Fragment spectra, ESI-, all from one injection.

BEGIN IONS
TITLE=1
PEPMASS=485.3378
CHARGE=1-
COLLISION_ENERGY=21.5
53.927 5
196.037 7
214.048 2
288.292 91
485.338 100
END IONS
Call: Unknown. Retention 191 s.

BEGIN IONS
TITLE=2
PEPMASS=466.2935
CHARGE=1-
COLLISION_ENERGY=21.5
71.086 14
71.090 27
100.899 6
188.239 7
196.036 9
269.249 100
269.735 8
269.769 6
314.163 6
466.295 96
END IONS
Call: Lipid: LPE 17:0 (C22H46NO7P, [M-H]-). Retention 210 s.
Fragment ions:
466.295: C22H45NO7P- (precursor)
269.249: C17H33O2-
71.086: C5H11-

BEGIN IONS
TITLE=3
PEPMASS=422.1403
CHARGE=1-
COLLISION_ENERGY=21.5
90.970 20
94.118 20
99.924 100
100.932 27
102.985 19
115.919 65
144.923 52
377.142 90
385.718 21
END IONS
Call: Unknown. Retention 213 s.

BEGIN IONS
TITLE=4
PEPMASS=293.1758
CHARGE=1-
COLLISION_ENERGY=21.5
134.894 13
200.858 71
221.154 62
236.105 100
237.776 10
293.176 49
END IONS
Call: Ion formula C17H25O4-; adduct and structure open. Retention 218 s.
Fragment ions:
293.176: C17H25O4- (precursor)
236.105: C13H16O4-•
221.154: C14H21O2- (C3H4O2 lost)

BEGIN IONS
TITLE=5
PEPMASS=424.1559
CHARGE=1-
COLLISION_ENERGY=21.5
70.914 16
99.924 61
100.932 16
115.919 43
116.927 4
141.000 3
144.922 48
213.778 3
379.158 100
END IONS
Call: Unassigned. Retention 300 s.

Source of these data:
Source: Solanum lycopersicum
Acquired on: Thermo Q Exactive Plus Orbitrap
Study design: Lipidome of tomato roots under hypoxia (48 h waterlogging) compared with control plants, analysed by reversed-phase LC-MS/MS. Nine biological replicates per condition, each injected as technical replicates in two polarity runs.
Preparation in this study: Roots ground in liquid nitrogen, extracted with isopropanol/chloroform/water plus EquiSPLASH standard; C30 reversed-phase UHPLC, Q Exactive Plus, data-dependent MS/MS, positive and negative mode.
Sample metadata: strain: Moneymaker; treatment: hypoxia (48 h waterlogging); method: C30 reversed phase, negative mode; extract: isopropanol/chloroform/methanol lipid extraction; material: roots
Study: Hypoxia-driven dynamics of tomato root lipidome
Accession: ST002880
